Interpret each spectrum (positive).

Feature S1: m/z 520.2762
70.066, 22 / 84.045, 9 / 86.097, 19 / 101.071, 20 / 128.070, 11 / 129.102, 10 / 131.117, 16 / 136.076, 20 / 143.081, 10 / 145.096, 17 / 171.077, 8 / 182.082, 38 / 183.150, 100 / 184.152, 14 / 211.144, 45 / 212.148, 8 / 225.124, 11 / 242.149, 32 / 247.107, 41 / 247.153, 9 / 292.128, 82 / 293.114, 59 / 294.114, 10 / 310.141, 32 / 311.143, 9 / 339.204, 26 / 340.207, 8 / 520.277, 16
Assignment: Likely formula C25H37N5O7 ([M+H]+, ion C25H38N5O7+). Likely class: Polypeptides. (p = 0.98). Observed at 3.3 min.
Peak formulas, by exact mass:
- 520.277 = precursor
- 339.204 = C16H27N4O4+
- 310.141 = C14H20N3O5+
- 293.114 = C14H17N2O5+
- 292.128 = C14H18N3O4+
- 225.124 = C11H17N2O3+
- 211.144 = C11H19N2O2+
- 183.150 = C10H19N2O+
- 182.082 = C9H12NO3+
- 171.077 = C7H11N2O3+
- 143.081 = C6H11N2O2+
- 136.076 = C8H10NO+
- 131.117 = C6H15N2O+
- 129.102 = C6H13N2O+
- 101.071 = C4H9N2O+
- 86.097 = C5H12N+
- 84.045 = C4H6NO+
- 70.066 = C4H8N+
Chance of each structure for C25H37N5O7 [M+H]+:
- CC(C)CC(NC(=O)C1CCCN1)C(=O)NC(CCC(N)=O)C(=O)NC(Cc1ccc(O)cc1)C(=O)O (in silico) 7%
- CCC(C)C(NC(=O)C1CCCN1)C(=O)NC(CCC(N)=O)C(=O)NC(Cc1ccc(O)cc1)C(=O)O (in silico) 7%
- other 86%

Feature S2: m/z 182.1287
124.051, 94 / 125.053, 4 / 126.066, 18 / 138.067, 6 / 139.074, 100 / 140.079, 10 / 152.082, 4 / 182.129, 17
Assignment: Likely formula C9H15N3O ([M+H]+, ion C9H16N3O+). (p = 0.98). Observed at 3.3 min.
Peak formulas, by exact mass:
- 182.129 = precursor
- 152.082 = C7H10N3O+ loss of C2H6
- 139.074 = C6H9N3O+•
- 138.067 = C6H8N3O+ loss of C3H8
- 126.066 = C5H8N3O+ loss of C4H8
- 124.051 = C5H6N3O+ loss of C4H10

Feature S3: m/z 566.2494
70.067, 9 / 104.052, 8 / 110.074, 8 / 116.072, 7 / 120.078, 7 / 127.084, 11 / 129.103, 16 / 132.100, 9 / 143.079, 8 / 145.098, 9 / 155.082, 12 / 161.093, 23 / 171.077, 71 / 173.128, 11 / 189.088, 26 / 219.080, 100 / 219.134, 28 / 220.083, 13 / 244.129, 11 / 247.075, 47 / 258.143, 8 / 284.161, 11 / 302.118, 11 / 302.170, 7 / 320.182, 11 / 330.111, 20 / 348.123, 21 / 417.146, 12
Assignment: Likely formula C22H39N5O10S ([M+H]+, ion C22H40N5O10S+). Likely class: Carboxylic acids and derivatives. (p = 0.97). Observed at 3.4 min.
Peak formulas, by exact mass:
- 348.123 = C13H22N3O6S+
- 330.111 = C13H20N3O5S+
- 320.182 = C13H26N3O6+
- 284.161 = C13H22N3O4+
- 244.129 = C10H18N3O4+
- 219.134 = C9H19N2O4+
- 189.088 = C7H13N2O4+
- 173.128 = C8H17N2O2+
- 171.077 = C7H11N2O3+
- 161.093 = C6H13N2O3+
- 155.082 = C7H11N2O2+
- 145.098 = C6H13N2O2+
- 129.103 = C6H13N2O+
- 116.072 = C5H10NO2+
- 104.052 = C4H10NS+

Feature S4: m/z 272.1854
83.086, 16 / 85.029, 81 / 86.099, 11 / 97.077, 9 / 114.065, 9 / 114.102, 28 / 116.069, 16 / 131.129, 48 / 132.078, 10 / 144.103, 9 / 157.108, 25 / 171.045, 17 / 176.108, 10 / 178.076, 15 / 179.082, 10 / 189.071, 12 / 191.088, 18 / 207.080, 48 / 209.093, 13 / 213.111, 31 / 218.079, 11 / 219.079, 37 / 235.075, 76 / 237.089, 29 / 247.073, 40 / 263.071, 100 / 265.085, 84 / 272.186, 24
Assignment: CAR 7:1, C14H25NO4, [M+H]+; acylcarnitine by its class-specific fragments. Observed at 3.5 min.
Peak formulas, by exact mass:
- 272.186 = precursor
- 144.103 = C7H14NO2+
- 85.029 = C4H5O2+
- 83.086 = C6H11+

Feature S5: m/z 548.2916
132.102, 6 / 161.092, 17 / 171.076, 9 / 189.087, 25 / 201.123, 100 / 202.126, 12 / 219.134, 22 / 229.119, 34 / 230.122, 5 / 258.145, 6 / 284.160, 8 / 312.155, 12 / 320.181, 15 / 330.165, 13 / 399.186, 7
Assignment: Likely formula C23H41N5O10 ([M+H]+, ion C23H42N5O10+). (p = 0.99). Observed at 3.6 min.
Peak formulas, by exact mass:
- 399.186 = C17H27N4O7+
- 320.181 = C13H26N3O6+
- 312.155 = C14H22N3O5+
- 284.160 = C13H22N3O4+
- 258.145 = C11H20N3O4+
- 229.119 = C10H17N2O4+
- 219.134 = C9H19N2O4+
- 201.123 = C9H17N2O3+
- 189.087 = C7H13N2O4+
- 171.076 = C7H11N2O3+
- 161.092 = C6H13N2O3+
- 132.102 = C6H14NO2+

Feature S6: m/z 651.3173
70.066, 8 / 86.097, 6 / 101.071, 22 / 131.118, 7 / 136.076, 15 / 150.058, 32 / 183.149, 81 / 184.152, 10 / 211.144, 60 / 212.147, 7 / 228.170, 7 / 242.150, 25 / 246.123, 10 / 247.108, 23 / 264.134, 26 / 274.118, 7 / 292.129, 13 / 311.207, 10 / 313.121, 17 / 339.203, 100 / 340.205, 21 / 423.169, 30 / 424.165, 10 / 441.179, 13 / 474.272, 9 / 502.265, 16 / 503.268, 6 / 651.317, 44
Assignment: Likely formula C30H46N6O8S ([M+H]+, ion C30H47N6O8S+). Likely class: Polypeptides. (p = 0.99). Observed at 3.7 min.
Peak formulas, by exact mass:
- 651.317 = precursor
- 474.272 = C24H36N5O5+
- 424.165 = C18H26N5O5S+
- 423.169 = C19H27N4O5S+
- 339.203 = C16H27N4O4+
- 292.129 = C14H18N3O4+
- 264.134 = C13H18N3O3+
- 247.108 = C13H15N2O3+
- 246.123 = C13H16N3O2+
- 242.150 = C11H20N3O3+
- 228.170 = C11H22N3O2+
- 211.144 = C11H19N2O2+
- 183.149 = C10H19N2O+
- 150.058 = C5H12NO2S+
- 136.076 = C8H10NO+
- 131.118 = C6H15N2O+
- 101.071 = C4H9N2O+
- 86.097 = C5H12N+
Chance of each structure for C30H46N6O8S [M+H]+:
- CCC(C)C(NC(=O)C1CCCN1)C(=O)NC(CCC(N)=O)C(=O)NC(Cc1ccc(O)cc1)C(=O)NC(CCSC)C(=O)O (in silico) 7%
- CSCCC(NC(=O)C(Cc1ccc(O)cc1)NC(=O)C(CCC(N)=O)NC(=O)C(CC(C)C)NC(=O)C1CCCN1)C(=O)O (in silico) 4%
- other 89%

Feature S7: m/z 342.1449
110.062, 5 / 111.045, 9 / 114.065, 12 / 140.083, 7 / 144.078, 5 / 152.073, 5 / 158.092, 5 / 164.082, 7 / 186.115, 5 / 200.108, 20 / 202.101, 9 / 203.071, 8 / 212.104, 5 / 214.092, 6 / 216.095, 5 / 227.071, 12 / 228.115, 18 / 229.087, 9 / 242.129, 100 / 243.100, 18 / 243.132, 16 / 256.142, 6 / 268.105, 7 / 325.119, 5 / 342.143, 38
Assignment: Ion formula probably C18H20N3O4+. (p = 0.69). Observed at 3.9 min.
Peak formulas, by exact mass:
- 342.143 = precursor
- 325.119 = C18H17N2O4+ loss of NH3
- 243.100 = C13H13N3O2+•
- 242.129 = C14H16N3O+
- 229.087 = C14H13O3+
- 228.115 = C15H16O2+•
- 227.071 = C14H11O3+
- 203.071 = C12H11O3+
- 164.082 = C8H10N3O+
- 158.092 = C6H12N3O2+
- 144.078 = C5H10N3O2+
- 140.083 = C6H10N3O+

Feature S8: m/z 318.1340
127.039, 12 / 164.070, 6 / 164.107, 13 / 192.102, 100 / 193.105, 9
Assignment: Likely formula C17H19NO5 ([M+H]+, ion C17H20NO5+). (p = 0.97). Observed at 4.1 min.
Peak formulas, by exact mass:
- 192.102 = C11H14NO2+
- 164.107 = C10H14NO+
- 164.070 = C9H10NO2+
- 127.039 = C6H7O3+

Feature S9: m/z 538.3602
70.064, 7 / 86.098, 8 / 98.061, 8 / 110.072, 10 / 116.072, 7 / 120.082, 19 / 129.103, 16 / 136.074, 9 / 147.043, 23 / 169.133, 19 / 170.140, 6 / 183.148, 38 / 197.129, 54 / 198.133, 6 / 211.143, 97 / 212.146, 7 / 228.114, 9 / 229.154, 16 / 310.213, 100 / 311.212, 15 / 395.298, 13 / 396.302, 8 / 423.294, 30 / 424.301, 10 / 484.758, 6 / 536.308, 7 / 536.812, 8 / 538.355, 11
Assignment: Likely formula C27H47N5O6 ([M+H]+, ion C27H48N5O6+). Likely class: Polypeptides. (p = 0.94). Observed at 4.2 min.
Peak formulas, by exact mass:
- 538.355 = precursor
- 396.302 = C25H38N3O+
- 310.213 = C16H28N3O3+
- 229.154 = C11H21N2O3+
- 228.114 = C13H14N3O+
- 197.129 = C10H17N2O2+
- 170.140 = C7H16N5+
- 147.043 = C9H7O2+
- 129.103 = C6H13N2O+
- 110.072 = C5H8N3+
- 98.061 = C5H8NO+
- 70.064 = C4H8N+

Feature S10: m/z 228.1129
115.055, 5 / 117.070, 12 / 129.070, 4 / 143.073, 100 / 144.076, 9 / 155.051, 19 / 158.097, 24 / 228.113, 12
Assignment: Likely formula C13H13N3O ([M+H]+, ion C13H14N3O+). Likely class: Carboxylic acids and derivatives. (p = 0.99). Observed at 4.2 min.
Peak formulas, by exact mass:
- 228.113 = precursor
- 158.097 = C11H12N+ loss of C2H2N2O
- 143.073 = C10H9N+•
- 129.070 = C10H9+ loss of C3H5N3O
- 117.070 = C9H9+
- 115.055 = C9H7+
Chance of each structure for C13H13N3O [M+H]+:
- CN1C(=CC=Cc2ccccc2)C(=O)N=C1N (in silico) 11%
- other 89%

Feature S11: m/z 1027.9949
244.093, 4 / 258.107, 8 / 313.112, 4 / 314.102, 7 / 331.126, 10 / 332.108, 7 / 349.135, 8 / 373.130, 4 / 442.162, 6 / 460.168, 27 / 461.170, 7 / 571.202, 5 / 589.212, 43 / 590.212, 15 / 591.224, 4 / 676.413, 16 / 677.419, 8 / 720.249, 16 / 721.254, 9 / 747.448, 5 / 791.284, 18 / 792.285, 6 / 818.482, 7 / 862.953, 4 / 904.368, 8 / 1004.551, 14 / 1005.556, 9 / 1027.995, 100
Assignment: Not annotated. Observed at 4.4 min.

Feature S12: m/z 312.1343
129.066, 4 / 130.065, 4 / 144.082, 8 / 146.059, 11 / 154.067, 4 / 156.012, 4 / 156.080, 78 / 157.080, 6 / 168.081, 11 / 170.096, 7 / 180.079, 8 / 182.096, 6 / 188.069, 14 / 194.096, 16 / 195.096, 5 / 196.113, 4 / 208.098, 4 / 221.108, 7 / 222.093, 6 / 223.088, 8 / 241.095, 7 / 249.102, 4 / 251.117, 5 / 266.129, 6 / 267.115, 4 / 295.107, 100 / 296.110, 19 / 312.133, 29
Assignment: Composition C17H18N3O3+; not identified further. (p = 0.99). Observed at 4.5 min.
Peak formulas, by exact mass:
- 312.133 = precursor
- 295.107 = C17H15N2O3+ loss of NH3
- 266.129 = C16H16N3O+ loss of CH2O2
- 249.102 = C16H13N2O+ loss of CH5NO2
- 221.108 = C15H13N2+ loss of C2H5NO3
- 208.098 = C11H14NO3+
- 196.113 = C14H14N+
- 194.096 = C14H12N+
- 182.096 = C13H12N+
- 168.081 = C12H10N+
- 156.080 = C11H10N+
- 130.065 = C9H8N+
- 129.066 = C5H9N2O2+

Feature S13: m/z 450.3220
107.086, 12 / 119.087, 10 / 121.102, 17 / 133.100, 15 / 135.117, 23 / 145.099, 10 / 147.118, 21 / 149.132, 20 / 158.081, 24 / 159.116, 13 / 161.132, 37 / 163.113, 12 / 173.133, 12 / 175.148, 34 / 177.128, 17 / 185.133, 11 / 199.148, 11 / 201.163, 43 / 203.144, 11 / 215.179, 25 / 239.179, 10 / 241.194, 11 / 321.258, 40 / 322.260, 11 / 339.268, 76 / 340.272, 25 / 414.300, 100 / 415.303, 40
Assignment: [M+H]+ of C26H43NO5: Glycoursodeoxycholic acid, CC(CCC(=O)NCC(=O)O)C1CCC2C3C(O)CC4CC(O)CCC4(C)C3CCC12C, or an isomer much like it. Likely class: Steroids and steroid derivatives. (p = 1.00). Observed at 5.3 min.
Peak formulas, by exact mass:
- 414.300 = C26H40NO3+ loss of 2 H2O
- 339.268 = C24H35O+
- 321.258 = C24H33+
- 241.194 = C18H25+
- 215.179 = C16H23+
- 203.144 = C14H19O+
- 201.163 = C15H21+
- 199.148 = C15H19+
- 185.133 = C14H17+
- 177.128 = C12H17O+
- 175.148 = C13H19+
- 173.133 = C13H17+
- 161.132 = C12H17+
- 159.116 = C12H15+
- 158.081 = C7H12NO3+
- 149.132 = C11H17+
- 147.118 = C11H15+
- 135.117 = C10H15+
- 133.100 = C10H13+
- 121.102 = C9H13+
- 107.086 = C8H11+
Chance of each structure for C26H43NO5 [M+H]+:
- Glycoursodeoxycholic acid, CC(CCC(=O)NCC(=O)O)C1CCC2C3C(O)CC4CC(O)CCC4(C)C3CCC12C 42%
- glycodeoxycholic acid, CC(CCC(=O)NCC(=O)O)C1CCC2C3CCC4CC(O)CCC4(C)C3CC(O)C12C 3%
- other 55%

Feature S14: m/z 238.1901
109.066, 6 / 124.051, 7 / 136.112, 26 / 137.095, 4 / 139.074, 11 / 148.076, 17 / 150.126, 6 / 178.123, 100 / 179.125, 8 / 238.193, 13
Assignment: Unknown. Observed at 5.4 min.

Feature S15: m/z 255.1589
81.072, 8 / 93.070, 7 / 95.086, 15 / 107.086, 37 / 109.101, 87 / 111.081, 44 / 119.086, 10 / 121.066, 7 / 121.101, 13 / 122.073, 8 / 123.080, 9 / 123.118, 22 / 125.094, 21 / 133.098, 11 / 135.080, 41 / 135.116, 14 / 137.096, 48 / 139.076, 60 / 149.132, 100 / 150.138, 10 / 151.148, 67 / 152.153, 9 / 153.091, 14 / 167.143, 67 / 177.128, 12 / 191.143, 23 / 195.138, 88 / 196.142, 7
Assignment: Composition C14H23O4+; not identified further. (p = 1.00). Observed at 5.5 min.
Peak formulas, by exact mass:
- 195.138 = C12H19O2+ loss of C2H4O2
- 191.143 = C13H19O+ loss of CH2O2 + H2O
- 177.128 = C12H17O+ loss of C2H6O3
- 167.143 = C11H19O+ loss of C3H4O3
- 153.091 = C9H13O2+
- 151.148 = C11H19+
- 149.132 = C11H17+
- 139.076 = C8H11O2+
- 137.096 = C9H13O+
- 135.116 = C10H15+
- 135.080 = C9H11O+
- 123.118 = C9H15+
- 123.080 = C8H11O+
- 121.101 = C9H13+
- 119.086 = C9H11+
- 111.081 = C7H11O+
- 109.101 = C8H13+
- 107.086 = C8H11+
- 95.086 = C7H11+
- 93.070 = C7H9+

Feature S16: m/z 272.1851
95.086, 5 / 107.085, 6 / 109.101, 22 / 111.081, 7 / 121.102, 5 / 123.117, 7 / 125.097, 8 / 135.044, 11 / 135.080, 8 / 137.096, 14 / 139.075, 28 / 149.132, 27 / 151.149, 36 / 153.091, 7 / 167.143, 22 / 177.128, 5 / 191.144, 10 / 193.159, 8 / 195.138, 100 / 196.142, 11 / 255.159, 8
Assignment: Likely formula C14H22O4 ([M+NH4]+, ion C14H26NO4+). (p = 0.97). Observed at 5.5 min.
Peak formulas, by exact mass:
- 255.159 = C14H23O4+ loss of NH3
- 195.138 = C12H19O2+ loss of C2H7NO2
- 193.159 = C13H21O+ loss of CH5NO3
- 191.144 = C13H19O+ loss of CH7NO3
- 177.128 = C12H17O+ loss of C2H9NO3
- 167.143 = C11H19O+
- 153.091 = C9H13O2+
- 151.149 = C11H19+
- 149.132 = C11H17+
- 139.075 = C8H11O2+
- 137.096 = C9H13O+
- 135.080 = C9H11O+
- 135.044 = C8H7O2+
- 125.097 = C8H13O+
- 123.117 = C9H15+
- 121.102 = C9H13+
- 111.081 = C7H11O+
- 109.101 = C8H13+
- 107.085 = C8H11+
- 95.086 = C7H11+

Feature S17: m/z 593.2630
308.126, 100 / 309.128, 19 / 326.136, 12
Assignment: Composition C34H38N2NaO6+; not identified further. (p = 0.96). Observed at 6.0 min.
Peak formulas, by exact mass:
- 326.136 = C17H21NNaO4+
- 308.126 = C17H19NNaO3+

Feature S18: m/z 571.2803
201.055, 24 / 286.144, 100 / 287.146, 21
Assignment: Composition C34H39N2O6+; not identified further. Likely class: Benzodioxoles. (p = 1.00). Observed at 6.1 min.
Peak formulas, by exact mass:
- 286.144 = C17H20NO3+
- 201.055 = C12H9O3+

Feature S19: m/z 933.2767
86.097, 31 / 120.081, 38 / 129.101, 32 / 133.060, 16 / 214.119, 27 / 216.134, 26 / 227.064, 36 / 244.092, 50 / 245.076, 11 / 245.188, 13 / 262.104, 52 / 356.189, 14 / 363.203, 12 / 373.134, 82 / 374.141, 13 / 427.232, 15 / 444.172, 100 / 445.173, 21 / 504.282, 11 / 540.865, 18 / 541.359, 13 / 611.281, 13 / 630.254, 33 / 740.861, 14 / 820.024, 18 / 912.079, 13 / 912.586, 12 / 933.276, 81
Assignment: No confident match or formula. Observed at 6.1 min.

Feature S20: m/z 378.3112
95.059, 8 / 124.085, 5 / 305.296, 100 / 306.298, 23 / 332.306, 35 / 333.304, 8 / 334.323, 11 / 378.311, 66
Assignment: Likely formula C22H39N3O2 ([M+H]+, ion C22H40N3O2+). Likely class: Carboxylic acids and derivatives. (p = 0.97). Observed at 6.1 min.
Peak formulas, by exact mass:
- 378.311 = precursor
- 334.323 = C21H40N3+ loss of CO2
- 332.306 = C21H38N3+ loss of CH2O2
- 305.296 = C20H37N2+ loss of C2H3NO2
Chance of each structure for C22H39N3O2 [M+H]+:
- CCCCCCCCCCCCCCCC1NC(C(=O)O)Cc2[nH]cnc21 (in silico) 19%
- other 81%

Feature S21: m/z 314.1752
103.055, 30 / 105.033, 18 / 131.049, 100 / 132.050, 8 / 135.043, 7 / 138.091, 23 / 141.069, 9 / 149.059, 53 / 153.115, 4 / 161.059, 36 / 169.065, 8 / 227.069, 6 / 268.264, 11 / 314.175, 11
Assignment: Composition C19H24NO3+; not identified further. Likely class: Benzodioxoles. (p = 1.00). Observed at 6.5 min.
Peak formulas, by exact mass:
- 314.175 = precursor
- 169.065 = C12H9O+
- 161.059 = C10H9O2+
- 149.059 = C9H9O2+
- 141.069 = C11H9+
- 138.091 = C8H12NO+
- 131.049 = C9H7O+
- 105.033 = C7H5O+
- 103.055 = C8H7+

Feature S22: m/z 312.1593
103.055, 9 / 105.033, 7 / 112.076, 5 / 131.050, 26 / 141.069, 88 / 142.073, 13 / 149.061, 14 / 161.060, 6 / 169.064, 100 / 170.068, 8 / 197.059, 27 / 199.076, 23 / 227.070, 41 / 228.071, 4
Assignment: Composition C19H22NO3+; not identified further. Likely class: Benzodioxoles. (p = 1.00). Observed at 6.5 min.
Peak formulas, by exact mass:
- 227.070 = C14H11O3+ loss of C5H11N
- 199.076 = C13H11O2+
- 197.059 = C13H9O2+
- 169.064 = C12H9O+
- 161.060 = C10H9O2+
- 149.061 = C9H9O2+
- 141.069 = C11H9+
- 131.050 = C9H7O+
- 112.076 = C6H10NO+
- 105.033 = C7H5O+

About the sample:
Source given for the study: food metagenome
Acquired on: maXis
Study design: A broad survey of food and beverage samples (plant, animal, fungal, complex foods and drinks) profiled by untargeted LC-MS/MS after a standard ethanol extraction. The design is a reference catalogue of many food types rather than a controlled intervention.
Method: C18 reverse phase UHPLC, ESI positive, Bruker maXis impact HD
Project: GFOP - Food - Beverage - Data set 1
Keywords: GFOP, Food, Beverage, FoodOmics, untargeted metabolomics
